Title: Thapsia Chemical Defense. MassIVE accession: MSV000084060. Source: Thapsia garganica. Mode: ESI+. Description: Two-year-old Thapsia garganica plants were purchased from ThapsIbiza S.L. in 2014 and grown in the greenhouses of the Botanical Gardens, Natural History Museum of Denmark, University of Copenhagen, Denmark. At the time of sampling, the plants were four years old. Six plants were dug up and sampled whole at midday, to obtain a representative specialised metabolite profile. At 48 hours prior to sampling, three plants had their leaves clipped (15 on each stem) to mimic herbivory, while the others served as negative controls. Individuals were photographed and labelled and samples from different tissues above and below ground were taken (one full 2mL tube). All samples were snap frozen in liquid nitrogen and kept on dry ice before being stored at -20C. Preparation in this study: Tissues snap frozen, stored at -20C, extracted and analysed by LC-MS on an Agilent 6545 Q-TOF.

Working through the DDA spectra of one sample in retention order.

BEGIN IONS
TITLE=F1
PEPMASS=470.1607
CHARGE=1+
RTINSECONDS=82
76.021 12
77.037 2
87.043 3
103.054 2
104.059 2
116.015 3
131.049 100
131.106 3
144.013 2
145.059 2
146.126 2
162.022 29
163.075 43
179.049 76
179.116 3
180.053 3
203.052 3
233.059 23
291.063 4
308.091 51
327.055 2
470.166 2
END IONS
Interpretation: Likely formula C20H27N3O8S ([M+H]+, ion C20H28N3O8S+). Class: Carboxylic acids and derivatives. (p = 0.97).
Structure candidates for C20H27N3O8S [M+H]+, most likely first: COc1cc(C=CCSCC(NC(=O)CCC(N)C(=O)O)C(=O)NCC(=O)O)ccc1O: 23% | COc1cc(C=CCNC(CCC(=O)NC(CS)C(=O)NCC(=O)O)C(=O)O)ccc1O (in silico): 5% | something else: 72%

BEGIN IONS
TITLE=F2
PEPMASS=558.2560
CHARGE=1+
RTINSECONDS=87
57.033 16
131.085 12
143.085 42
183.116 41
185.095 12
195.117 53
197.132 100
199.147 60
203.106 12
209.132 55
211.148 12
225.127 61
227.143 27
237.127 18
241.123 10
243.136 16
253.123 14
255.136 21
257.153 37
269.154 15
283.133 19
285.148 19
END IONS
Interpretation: Fragment formulas: 225.127 C16H17O+, 199.147 C15H19+, 197.132 C15H17+. Likely formula C26H36O12 ([M+NH4]+, ion C26H40NO12+). (p = 0.92)

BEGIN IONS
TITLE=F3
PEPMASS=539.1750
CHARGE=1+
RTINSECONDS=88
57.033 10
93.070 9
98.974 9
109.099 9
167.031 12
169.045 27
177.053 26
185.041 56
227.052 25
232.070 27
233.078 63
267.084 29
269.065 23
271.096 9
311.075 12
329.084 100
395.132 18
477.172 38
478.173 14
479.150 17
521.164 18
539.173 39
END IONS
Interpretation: Fragment formulas: 477.172 C22H30NaO10+, 233.078 C11H14NaO4+, 227.052 C8H12NaO6+, 185.041 C6H10NaO5+. Likely formula C23H32O13 ([M+Na]+, ion C23H32NaO13+). Class: Saccharolipids. (p = 0.93).
Structure candidates for C23H32O13 [M+Na]+, most likely first: COc1cc(C=CCO)cc(OC)c1OC1OC(COC(=O)CC(C)(O)CC(=O)O)C(O)C(O)C1O: 44% | COC(=O)CCc1ccc(OC)cc1OC1OC(COC(=O)CC(C)(O)CC(=O)O)C(O)C(O)C1O: 5% | something else: 51%

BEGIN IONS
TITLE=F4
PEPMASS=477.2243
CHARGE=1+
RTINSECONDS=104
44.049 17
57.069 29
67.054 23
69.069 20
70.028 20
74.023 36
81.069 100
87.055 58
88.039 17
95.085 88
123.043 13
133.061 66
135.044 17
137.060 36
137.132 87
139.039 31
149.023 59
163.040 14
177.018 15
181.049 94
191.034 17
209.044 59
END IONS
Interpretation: Fragments: 181.049 C9H9O4+, 95.085 C7H11+, 81.069 C6H9+. The ion is C24H33N2O8+. Class: Carboxylic acids and derivatives. (p = 0.93)

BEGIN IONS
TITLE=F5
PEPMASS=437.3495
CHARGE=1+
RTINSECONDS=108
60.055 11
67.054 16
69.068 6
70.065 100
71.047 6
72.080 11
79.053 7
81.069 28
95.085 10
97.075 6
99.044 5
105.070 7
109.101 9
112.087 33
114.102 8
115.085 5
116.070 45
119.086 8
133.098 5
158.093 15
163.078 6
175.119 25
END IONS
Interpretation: Main product ions: 116.070 C5H10NO2+, 70.065 C4H8N+. Likely formula C24H44N4O3 ([M+H]+, ion C24H45N4O3+). Class: Carboxylic acids and derivatives. (p = 0.95)

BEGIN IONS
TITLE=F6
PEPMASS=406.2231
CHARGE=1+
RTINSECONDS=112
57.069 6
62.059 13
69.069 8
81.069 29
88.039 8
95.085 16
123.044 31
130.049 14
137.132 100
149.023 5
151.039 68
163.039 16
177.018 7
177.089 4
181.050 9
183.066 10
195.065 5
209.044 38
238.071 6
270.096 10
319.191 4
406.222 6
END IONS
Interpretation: Fragment formulas: 151.039 C8H7O3+, 137.132 C10H17+. Likely formula C22H31NO6 ([M+H]+, ion C22H32NO6+). Class: Prenol lipids. (p = 0.98)

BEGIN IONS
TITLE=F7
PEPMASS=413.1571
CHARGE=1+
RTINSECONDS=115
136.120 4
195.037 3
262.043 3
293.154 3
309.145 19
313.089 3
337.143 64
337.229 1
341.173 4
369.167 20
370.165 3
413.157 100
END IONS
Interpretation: Likely formula C21H26O7 ([M+Na]+, ion C21H26NaO7+). (p = 0.93)

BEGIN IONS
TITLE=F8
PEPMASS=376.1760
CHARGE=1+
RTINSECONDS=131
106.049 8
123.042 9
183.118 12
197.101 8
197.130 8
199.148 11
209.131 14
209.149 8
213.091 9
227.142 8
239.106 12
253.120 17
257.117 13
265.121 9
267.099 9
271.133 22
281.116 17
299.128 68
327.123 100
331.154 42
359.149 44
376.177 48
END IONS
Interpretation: Assigned ions: 359.149 C20H23O6+, 327.123 C19H19O5+, 299.128 C18H19O4+. Likely formula C20H22O6 ([M+NH4]+, ion C20H26NO6+). (p = 0.93).
Structure candidates for C20H22O6 [M+NH4]+, most likely first: C=C1CC23CC1CCC2C12OC(=O)C(C)(C4OC4C1=O)C2C3C(=O)OC: 22% | COC12CC(C)C3(CC(c4ccoc4)OC3=O)C3CCCC(=C31)C(=O)O2: 6% | C=CC1(C)CCC2C34OC5OC(=O)C(C=C3C=C(OC)OC(=O)C14)C52C: 5% | COC(=O)C1=CCCC2C1C(=O)CC(C)C21CC(c2ccoc2)OC1=O: 4% | COC(=O)C(C)C1OC(=O)C=C2C1=CC1OC(=O)C3(C)C=CCC2(C)C13 (in silico): 4% | something else: 59%

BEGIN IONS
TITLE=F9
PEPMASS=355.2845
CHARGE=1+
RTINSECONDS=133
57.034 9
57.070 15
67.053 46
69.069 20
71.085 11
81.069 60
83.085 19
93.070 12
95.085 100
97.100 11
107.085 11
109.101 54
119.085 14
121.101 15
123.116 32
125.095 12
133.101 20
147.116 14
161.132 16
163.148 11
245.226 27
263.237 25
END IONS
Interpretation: Fragments: 95.085 C7H11+, 81.069 C6H9+. The ion is C21H39O4+. (p = 1.00)

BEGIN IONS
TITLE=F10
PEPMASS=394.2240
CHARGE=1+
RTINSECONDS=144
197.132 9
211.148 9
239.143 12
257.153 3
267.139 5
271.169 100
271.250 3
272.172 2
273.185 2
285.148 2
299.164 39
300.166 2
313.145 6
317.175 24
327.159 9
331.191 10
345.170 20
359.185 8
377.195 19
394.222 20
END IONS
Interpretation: Fragments: 299.164 C19H23O3+, 271.169 C18H23O2+. Likely formula C21H28O6 ([M+NH4]+, ion C21H32NO6+). Class: Prenol lipids. (p = 0.99)

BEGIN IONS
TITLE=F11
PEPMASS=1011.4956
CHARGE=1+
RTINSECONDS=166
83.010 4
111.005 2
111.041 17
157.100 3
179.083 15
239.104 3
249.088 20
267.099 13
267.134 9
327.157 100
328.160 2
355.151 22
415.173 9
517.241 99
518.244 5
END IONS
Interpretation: No confident match or formula.

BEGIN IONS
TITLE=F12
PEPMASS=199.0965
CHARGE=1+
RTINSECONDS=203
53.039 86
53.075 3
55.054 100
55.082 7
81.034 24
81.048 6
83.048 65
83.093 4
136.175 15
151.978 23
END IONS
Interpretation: Fragment formulas: 83.048 C5H7O+, 81.034 C5H5O+, 55.054 C4H7+, 53.039 C4H5+. The ion is C10H15O4+. May be an in-source fragment. (p = 1.00)

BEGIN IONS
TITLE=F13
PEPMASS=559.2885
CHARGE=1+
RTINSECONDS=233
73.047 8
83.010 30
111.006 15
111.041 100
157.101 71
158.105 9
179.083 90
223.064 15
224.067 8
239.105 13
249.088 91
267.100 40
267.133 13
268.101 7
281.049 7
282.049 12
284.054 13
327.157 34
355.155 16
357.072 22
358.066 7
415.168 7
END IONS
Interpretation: Unassigned.

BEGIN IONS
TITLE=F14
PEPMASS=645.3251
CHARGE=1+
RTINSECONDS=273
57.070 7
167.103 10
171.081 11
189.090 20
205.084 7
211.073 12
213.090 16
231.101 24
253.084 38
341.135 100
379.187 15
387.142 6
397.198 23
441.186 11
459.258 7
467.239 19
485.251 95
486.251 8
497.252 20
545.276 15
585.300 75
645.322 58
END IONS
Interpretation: Likely formula C33H50O11 ([M+Na]+, ion C33H50NaO11+). Class: Carboxylic acids and derivatives. (p = 0.97).
Structure candidates for C33H50O11 [M+Na]+, most likely first: CC=C(C)C(=O)OC1C(C)=C2C(C1OC(=O)CCCCCCC)C(C)(OC(C)=O)CC(OC(=O)CCC)C1(O)CC(O)OC21 (in silico): 6% | CC=C(C)C(=O)OC1C(C)=C2C(C1OC(=O)CCCCCCC)C(C)(OC(C)=O)CC(OC(=O)CCC)C1(O)C(O)COC21 (in silico): 4% | something else: 90%

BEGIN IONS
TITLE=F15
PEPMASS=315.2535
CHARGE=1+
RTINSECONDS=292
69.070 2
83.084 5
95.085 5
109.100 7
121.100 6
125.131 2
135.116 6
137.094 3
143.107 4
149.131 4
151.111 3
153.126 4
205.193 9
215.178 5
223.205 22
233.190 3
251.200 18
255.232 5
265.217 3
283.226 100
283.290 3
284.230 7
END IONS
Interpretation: Main product ions: 283.226 C17H31O3+, 251.200 C16H27O2+, 223.205 C15H27O+. Likely formula C18H34O4 ([M+H]+, ion C18H35O4+). Class: Fatty Acyls. (p = 0.98).
Structure candidates for C18H34O4 [M+H]+, most likely first: Dimethyl hexadecanedioate, COC(=O)CCCCCCCCCCCCCCC(=O)OC: 48% | something else: 52%

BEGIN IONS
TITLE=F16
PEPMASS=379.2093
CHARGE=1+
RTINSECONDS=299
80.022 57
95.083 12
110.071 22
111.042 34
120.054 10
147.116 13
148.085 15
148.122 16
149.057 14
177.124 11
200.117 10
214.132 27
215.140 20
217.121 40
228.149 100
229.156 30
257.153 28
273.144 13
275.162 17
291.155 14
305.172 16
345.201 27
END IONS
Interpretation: Fragment formulas: 217.121 C12H18NaO2+, 111.042 C4H8NaO2+. Likely formula C19H32O6 ([M+Na]+, ion C19H32NaO6+). (p = 0.91)
